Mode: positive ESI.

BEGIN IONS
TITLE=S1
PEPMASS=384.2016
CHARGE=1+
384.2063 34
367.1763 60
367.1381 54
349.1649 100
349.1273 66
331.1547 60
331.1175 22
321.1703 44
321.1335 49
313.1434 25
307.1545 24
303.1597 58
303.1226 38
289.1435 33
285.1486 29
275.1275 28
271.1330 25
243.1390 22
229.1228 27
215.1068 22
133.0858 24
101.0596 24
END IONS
Ion C19H30NO7+, likely [M+NH4]+ of C19H26O7; structure open. Estimated probability 0.98. Elutes at 6.0 min.
Peak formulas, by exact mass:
- 384.2063: precursor
- 367.1763: C19H27O7+ loss of NH3
- 349.1649: C19H25O6+ loss of H2O + NH3
- 331.1547: C19H23O5+ loss of 2 H2O + NH3
- 321.1703: C18H25O5+ loss of CH5NO2
- 321.1335: C17H21O6+ loss of C2H9NO
- 313.1434: C19H21O4+ loss of H9NO3
- 307.1545: C17H23O5+ loss of C2H7NO2
- 303.1597: C18H23O4+ loss of CH7NO3
- 303.1226: C17H19O5+ loss of C2H11NO2
- 289.1435: C17H21O4+ loss of C2H9NO3
- 285.1486: C18H21O3+ loss of CH9NO4
- 275.1275: C16H19O4+
- 271.1330: C17H19O3+
- 243.1390: C16H19O2+
- 133.0858: C6H13O3+
- 101.0596: C5H9O2+

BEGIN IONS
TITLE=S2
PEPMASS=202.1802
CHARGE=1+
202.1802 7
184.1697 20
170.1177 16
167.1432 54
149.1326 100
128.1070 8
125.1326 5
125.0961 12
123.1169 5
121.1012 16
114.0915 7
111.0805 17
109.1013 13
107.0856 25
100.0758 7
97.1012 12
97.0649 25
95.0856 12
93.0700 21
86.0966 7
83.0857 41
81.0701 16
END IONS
Composition C11H24NO2+; not identified further. Estimated probability 1.00. Elutes at 6.0 min.
Peak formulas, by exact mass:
- 202.1802: precursor
- 184.1697: C11H22NO+ loss of H2O
- 167.1432: C11H19O+ loss of H2O + NH3
- 149.1326: C11H17+ loss of 2 H2O + NH3
- 128.1070: C7H14NO+ loss of C4H10O
- 125.1326: C9H17+ loss of C2H7NO2
- 125.0961: C8H13O+ loss of C3H11NO
- 123.1169: C9H15+ loss of C2H9NO2
- 121.1012: C9H13+ loss of C2H11NO2
- 114.0915: C6H12NO+ loss of C5H12O
- 111.0805: C7H11O+ loss of C4H13NO
- 109.1013: C8H13+ loss of C3H11NO2
- 107.0856: C8H11+ loss of C3H13NO2
- 100.0758: C5H10NO+
- 97.1012: C7H13+
- 97.0649: C6H9O+
- 95.0856: C7H11+
- 93.0700: C7H9+
- 86.0966: C5H12N+
- 83.0857: C6H11+
- 81.0701: C6H9+

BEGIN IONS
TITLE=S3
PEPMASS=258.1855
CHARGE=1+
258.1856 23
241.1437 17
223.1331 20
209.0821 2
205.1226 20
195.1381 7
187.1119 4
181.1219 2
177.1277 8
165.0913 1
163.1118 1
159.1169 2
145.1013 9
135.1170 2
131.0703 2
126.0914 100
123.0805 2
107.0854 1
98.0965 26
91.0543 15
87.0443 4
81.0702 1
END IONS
Composition C17H24NO+; not identified further. Estimated probability 0.93. Elutes at 6.1 min.
Peak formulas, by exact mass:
- 258.1856: precursor
- 177.1277: C12H17O+ loss of C5H7N
- 145.1013: C11H13+
- 126.0914: C7H12NO+
- 98.0965: C6H12N+
- 91.0543: C7H7+

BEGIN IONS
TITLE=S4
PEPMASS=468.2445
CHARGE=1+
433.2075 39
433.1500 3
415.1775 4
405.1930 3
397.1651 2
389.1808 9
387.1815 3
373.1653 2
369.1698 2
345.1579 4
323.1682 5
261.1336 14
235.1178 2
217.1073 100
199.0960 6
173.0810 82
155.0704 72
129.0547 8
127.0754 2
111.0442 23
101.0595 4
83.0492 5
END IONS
Ion C20H38NO11+, likely [M+NH4]+ of C20H34O11; structure open. Class: Carboxylic acids and derivatives. Estimated probability 0.95. Elutes at 6.1 min.
Peak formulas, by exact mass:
- 433.2075: C20H33O10+ loss of H2O + NH3
- 389.1808: C18H29O9+ loss of C2H9NO2
- 261.1336: C12H21O6+
- 217.1073: C10H17O5+
- 199.0960: C10H15O4+
- 173.0810: C8H13O4+
- 155.0704: C8H11O3+
- 129.0547: C6H9O3+
- 111.0442: C6H7O2+
- 83.0492: C5H7O+
Ranked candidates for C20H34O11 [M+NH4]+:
- O=C(O)CCCCC(=O)OCCOCCOCCOCCOC(=O)CCCCC(=O)O, p=0.07
- O=C(CCCCC(=O)OCCOCCOC(=O)CCCCC(=O)OCCO)OCCO (in silico), p=0.05
- something else, p=0.88

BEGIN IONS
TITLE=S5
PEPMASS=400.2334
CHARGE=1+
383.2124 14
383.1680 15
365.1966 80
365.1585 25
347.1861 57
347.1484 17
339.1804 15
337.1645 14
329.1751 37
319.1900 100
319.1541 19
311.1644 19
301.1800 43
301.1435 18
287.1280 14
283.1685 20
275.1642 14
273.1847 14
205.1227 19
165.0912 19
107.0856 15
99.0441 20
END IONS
Ion C20H34NO7+, likely [M+NH4]+ of C20H30O7; structure open. Estimated probability 0.91. Elutes at 6.1 min.
Peak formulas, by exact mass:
- 365.1966: C20H29O6+ loss of H2O + NH3
- 347.1861: C20H27O5+ loss of 2 H2O + NH3
- 339.1804: C18H27O6+ loss of C2H7NO
- 337.1645: C18H25O6+ loss of C2H9NO
- 329.1751: C20H25O4+ loss of H9NO3
- 319.1900: C19H27O4+ loss of CH7NO3
- 319.1541: C18H23O5+ loss of C2H11NO2
- 311.1644: C20H23O3+ loss of H11NO4
- 301.1800: C19H25O3+ loss of CH9NO4
- 301.1435: C18H21O4+ loss of C2H13NO3
- 287.1280: C17H19O4+
- 275.1642: C17H23O3+
- 273.1847: C18H25O2+
- 205.1227: C13H17O2+
- 165.0912: C10H13O2+
- 107.0856: C8H11+
- 99.0441: C5H7O2+

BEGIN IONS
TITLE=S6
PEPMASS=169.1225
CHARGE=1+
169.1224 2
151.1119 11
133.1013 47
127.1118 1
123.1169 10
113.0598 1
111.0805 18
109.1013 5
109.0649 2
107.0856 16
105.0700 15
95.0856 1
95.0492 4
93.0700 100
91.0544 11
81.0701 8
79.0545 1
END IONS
Ion C10H17O2+, likely [M+H]+ of C10H16O2; structure open. Estimated probability 0.85. Elutes at 6.1 min.
Peak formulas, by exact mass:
- 169.1224: precursor
- 151.1119: C10H15O+ loss of H2O
- 133.1013: C10H13+ loss of 2 H2O
- 123.1169: C9H15+ loss of CH2O2
- 111.0805: C7H11O+ loss of C3H6O
- 109.1013: C8H13+ loss of C2H4O2
- 107.0856: C8H11+ loss of C2H6O2
- 105.0700: C8H9+ loss of C2H8O2
- 93.0700: C7H9+ loss of C3H8O2
- 91.0544: C7H7+ loss of C3H10O2
- 81.0701: C6H9+ loss of C4H8O2

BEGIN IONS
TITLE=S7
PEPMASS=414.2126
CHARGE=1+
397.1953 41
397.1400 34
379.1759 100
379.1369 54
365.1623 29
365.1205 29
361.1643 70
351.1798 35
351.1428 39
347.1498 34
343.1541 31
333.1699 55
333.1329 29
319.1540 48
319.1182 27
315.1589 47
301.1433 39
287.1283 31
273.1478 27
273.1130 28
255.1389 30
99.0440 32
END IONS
Ion C20H32NO8+, likely [M+NH4]+ of C20H28O8; structure open. Estimated probability 0.97. Elutes at 6.1 min.
Peak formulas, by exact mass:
- 379.1759: C20H27O7+ loss of H2O + NH3
- 361.1643: C20H25O6+ loss of 2 H2O + NH3
- 351.1798: C19H27O6+ loss of CH5NO2
- 347.1498: C19H23O6+ loss of CH9NO2
- 343.1541: C20H23O5+ loss of H9NO3
- 333.1699: C19H25O5+ loss of CH7NO3
- 333.1329: C18H21O6+ loss of C2H11NO2
- 319.1540: C18H23O5+ loss of C2H9NO3
- 319.1182: C17H19O6+ loss of C3H13NO2
- 315.1589: C19H23O4+ loss of CH9NO4
- 301.1433: C18H21O4+
- 287.1283: C17H19O4+
- 255.1389: C17H19O2+
- 99.0440: C5H7O2+

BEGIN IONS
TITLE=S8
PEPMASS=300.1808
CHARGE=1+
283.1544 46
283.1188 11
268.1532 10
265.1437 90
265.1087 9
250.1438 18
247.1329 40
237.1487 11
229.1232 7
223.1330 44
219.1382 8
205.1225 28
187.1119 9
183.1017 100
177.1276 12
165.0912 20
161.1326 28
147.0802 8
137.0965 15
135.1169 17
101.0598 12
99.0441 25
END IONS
Ion C15H26NO5+, likely [M+NH4]+ of C15H22O5; structure open. Estimated probability 0.98. Elutes at 6.2 min.
Peak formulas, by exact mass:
- 283.1544: C15H23O5+ loss of NH3
- 265.1437: C15H21O4+ loss of H2O + NH3
- 250.1438: C14H20NO3+ loss of CH6O2
- 247.1329: C15H19O3+ loss of 2 H2O + NH3
- 237.1487: C14H21O3+ loss of CH5NO2
- 229.1232: C15H17O2+ loss of H9NO3
- 223.1330: C13H19O3+ loss of C2H7NO2
- 219.1382: C14H19O2+ loss of CH7NO3
- 205.1225: C13H17O2+ loss of C2H9NO3
- 187.1119: C13H15O+
- 183.1017: C10H15O3+
- 177.1276: C12H17O+
- 165.0912: C10H13O2+
- 161.1326: C12H17+
- 147.0802: C10H11O+
- 137.0965: C9H13O+
- 135.1169: C10H15+
- 101.0598: C5H9O2+
- 99.0441: C5H7O2+

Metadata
Source given for the study: environmental samples
Mass spectrometer: Q Exactive
Setting: coral reef
Material: reef water dissolved organic matter
Project: Moorea2021 Diel PearlJam Recharge
Tags: Coral reefs, DOM
Accession: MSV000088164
